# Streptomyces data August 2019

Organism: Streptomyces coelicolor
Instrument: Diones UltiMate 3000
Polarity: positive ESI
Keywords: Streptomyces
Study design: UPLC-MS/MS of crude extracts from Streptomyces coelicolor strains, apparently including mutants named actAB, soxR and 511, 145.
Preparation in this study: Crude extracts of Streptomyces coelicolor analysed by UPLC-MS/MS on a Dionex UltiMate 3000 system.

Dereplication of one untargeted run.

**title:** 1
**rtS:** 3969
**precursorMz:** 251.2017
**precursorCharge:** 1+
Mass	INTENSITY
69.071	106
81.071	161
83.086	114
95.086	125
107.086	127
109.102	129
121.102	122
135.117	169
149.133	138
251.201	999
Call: C16H27O2+; most likely C16H26O2 as [M+H]+. No structure assigned. (p = 0.91).
Fragment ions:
  69.071 C5H9+
  81.071 C6H9+
  83.086 C6H11+
  95.086 C7H11+
  107.086 C8H11+
  109.102 C8H13+
  121.102 C9H13+
  135.117 C10H15+
  149.133 C11H17+
  251.201 C16H27O2+ precursor

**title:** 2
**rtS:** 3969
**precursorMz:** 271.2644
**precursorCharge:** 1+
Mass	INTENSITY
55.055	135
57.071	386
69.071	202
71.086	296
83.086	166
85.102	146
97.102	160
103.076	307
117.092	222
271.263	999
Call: C17H35O2+; most likely C17H34O2 as [M+H]+. No structure assigned. Class: Fatty Acyls. (p = 0.96).
Chance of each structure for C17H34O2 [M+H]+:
  0.37 Methyl hexadecanoate, CCCCCCCCCCCCCCCC(=O)OC
  0.63 other
Fragment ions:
  55.055 C4H7+
  57.071 C4H9+
  69.071 C5H9+
  71.086 C5H11+
  83.086 C6H11+
  85.102 C6H13+
  97.102 C7H13+
  103.076 C5H11O2+
  117.092 C6H13O2+
  271.263 C17H35O2+ precursor

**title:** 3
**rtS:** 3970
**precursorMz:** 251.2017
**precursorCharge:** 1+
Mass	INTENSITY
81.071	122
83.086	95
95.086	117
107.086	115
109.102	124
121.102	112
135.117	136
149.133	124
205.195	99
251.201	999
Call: C16H27O2+; most likely C16H26O2 as [M+H]+. No structure assigned. (p = 0.91).
Fragment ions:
  81.071 C6H9+
  83.086 C6H11+
  95.086 C7H11+
  107.086 C8H11+
  109.102 C8H13+
  121.102 C9H13+
  135.117 C10H15+
  149.133 C11H17+
  205.195 C15H25+ (loss of CH2O2)
  251.201 C16H27O2+ precursor

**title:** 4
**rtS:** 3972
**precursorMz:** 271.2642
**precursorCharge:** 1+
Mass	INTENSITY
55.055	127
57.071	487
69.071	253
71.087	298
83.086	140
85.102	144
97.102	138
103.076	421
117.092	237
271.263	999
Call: C17H35O2+; most likely C17H34O2 as [M+H]+. No structure assigned. Class: Fatty Acyls. (p = 0.97).
Chance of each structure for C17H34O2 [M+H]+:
  0.38 Methyl hexadecanoate, CCCCCCCCCCCCCCCC(=O)OC
  0.62 other
Fragment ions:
  55.055 C4H7+
  57.071 C4H9+
  69.071 C5H9+
  71.087 C5H11+
  83.086 C6H11+
  85.102 C6H13+
  97.102 C7H13+
  103.076 C5H11O2+
  117.092 C6H13O2+
  271.263 C17H35O2+ precursor

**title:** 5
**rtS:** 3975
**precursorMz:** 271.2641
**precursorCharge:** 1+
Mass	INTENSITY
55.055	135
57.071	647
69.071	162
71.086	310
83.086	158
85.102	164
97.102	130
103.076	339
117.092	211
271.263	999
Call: C17H35O2+; most likely C17H34O2 as [M+H]+. No structure assigned. Class: Fatty Acyls. (p = 0.98).
Chance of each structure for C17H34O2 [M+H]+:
  0.38 Methyl hexadecanoate, CCCCCCCCCCCCCCCC(=O)OC
  0.62 other
Fragment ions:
  55.055 C4H7+
  57.071 C4H9+
  69.071 C5H9+
  71.086 C5H11+
  83.086 C6H11+
  85.102 C6H13+
  97.102 C7H13+
  103.076 C5H11O2+
  117.092 C6H13O2+
  271.263 C17H35O2+ precursor
